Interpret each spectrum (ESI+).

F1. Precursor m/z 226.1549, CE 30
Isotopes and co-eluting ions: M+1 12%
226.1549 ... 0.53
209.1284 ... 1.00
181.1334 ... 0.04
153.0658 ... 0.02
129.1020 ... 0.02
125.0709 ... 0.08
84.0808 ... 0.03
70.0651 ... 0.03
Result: Composition C11H20N3O2+; not identified further. Class: Carboxylic acids and derivatives. Confidence 0.99. It comes off at 64 s.

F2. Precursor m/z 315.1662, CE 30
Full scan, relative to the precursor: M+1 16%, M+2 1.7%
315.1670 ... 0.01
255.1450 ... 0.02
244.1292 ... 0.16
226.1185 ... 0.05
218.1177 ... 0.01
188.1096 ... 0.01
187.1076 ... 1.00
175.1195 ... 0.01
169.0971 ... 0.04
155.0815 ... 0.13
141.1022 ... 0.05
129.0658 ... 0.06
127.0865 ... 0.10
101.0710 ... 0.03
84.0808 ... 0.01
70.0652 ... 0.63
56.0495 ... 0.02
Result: C13H23N4O5+; most likely C13H22N4O5 as [M+H]+. No structure assigned. Class: Polypeptides. Confidence 0.97. It comes off at 64 s.
Possible structures for C13H22N4O5 [M+H]+ (probability): 21% CC(N)C(=O)NCC(=O)N1CCCC1C(=O)NC(C)C(=O)O (in silico); 79% something else

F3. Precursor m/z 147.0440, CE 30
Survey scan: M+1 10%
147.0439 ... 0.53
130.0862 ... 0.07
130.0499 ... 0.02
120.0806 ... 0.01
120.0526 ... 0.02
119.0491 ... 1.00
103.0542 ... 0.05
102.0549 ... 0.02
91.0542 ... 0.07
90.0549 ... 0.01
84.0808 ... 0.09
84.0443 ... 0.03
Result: Composition C9H7O2+; not identified further. Possibly formed in the source. Confidence 1.00. It comes off at 64 s.

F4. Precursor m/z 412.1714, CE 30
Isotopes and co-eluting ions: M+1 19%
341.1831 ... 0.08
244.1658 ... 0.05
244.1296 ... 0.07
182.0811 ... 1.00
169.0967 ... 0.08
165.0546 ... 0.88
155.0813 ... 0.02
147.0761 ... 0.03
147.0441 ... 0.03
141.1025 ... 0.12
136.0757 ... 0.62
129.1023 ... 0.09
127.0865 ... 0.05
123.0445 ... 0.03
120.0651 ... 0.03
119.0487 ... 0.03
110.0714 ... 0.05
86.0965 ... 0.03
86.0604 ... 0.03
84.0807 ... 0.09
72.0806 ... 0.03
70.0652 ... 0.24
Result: C18H26N3O8+; most likely C18H25N3O8 as [M+H]+. No structure assigned. Confidence 0.97. It comes off at 65 s.

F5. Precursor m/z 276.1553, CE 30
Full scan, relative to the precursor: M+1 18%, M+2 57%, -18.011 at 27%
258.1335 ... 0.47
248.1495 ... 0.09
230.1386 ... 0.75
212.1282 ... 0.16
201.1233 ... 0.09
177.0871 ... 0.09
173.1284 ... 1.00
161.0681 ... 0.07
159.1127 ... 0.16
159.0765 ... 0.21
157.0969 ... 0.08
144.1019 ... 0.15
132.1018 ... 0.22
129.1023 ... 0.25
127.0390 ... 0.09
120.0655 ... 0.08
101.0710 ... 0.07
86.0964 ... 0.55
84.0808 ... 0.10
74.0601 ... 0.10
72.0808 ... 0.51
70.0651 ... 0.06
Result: C11H22N3O5+; most likely C11H21N3O5 as [M+H]+. No structure assigned. Confidence 0.92. It comes off at 65 s.

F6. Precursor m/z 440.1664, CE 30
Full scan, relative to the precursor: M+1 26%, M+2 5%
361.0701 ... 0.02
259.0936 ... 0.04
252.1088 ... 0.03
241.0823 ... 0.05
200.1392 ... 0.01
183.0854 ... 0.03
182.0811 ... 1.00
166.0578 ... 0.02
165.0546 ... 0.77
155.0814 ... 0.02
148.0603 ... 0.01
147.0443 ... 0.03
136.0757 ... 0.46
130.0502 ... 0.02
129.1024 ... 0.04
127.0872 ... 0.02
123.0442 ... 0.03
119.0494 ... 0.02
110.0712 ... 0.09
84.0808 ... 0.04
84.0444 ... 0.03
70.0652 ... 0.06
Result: C19H26N3O9+; most likely C19H25N3O9 as [M+H]+. No structure assigned. Class: Carboxylic acids and derivatives. Confidence 0.98. It comes off at 65 s.
Possible structures for C19H25N3O9 [M+H]+ (probability): 15% NC(CCC(=O)NC(CCC(=O)NC(Cc1ccc(O)cc1)C(=O)O)C(=O)O)C(=O)O (in silico); 3% NC(CCC(=O)NC(CCC(=O)O)C(=O)NC(Cc1ccc(O)cc1)C(=O)O)C(=O)O (in silico); 82% something else

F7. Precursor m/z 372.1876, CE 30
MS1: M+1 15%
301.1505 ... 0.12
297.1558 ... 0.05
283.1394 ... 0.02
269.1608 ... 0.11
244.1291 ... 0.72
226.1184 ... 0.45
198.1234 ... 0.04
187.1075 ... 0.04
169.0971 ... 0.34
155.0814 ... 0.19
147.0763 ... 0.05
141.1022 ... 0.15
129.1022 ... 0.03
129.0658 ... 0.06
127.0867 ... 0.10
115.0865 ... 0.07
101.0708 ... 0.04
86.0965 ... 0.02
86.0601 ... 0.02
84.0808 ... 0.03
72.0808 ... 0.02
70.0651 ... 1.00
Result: C15H26N5O6+; most likely C15H25N5O6 as [M+H]+. No structure assigned. Class: Polypeptides. Confidence 0.97. It comes off at 65 s.
Possible structures for C15H25N5O6 [M+H]+ (probability): 21% CC(N)C(=O)NCC(=O)N1CCCC1C(=O)NC(C)C(=O)NCC(=O)O (in silico); 79% something else

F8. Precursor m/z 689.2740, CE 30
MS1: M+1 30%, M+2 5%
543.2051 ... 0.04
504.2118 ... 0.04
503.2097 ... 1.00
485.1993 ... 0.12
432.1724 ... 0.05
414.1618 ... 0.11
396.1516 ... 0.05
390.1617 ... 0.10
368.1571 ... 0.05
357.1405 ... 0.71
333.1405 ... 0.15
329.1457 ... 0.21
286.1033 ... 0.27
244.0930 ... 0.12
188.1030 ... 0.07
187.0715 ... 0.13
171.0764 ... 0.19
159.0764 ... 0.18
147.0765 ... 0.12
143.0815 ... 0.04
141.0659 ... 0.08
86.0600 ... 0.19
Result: C26H41N8O14+; most likely C26H40N8O14 as [M+H]+. No structure assigned. Confidence 0.92. It comes off at 65 s.

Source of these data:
Organism: Lacticaseibacillus casei
Mass spectrometer: Thermo Orbitrap Exploris 120
Time: 2 hours
Genotype: evolved strain
Material: bacterial cells
Method: positive ion mode, reversed phase
Medium: MRS
Dose: 1.5 mM
Treatment: hydrogen peroxide oxidative stress
Dataset: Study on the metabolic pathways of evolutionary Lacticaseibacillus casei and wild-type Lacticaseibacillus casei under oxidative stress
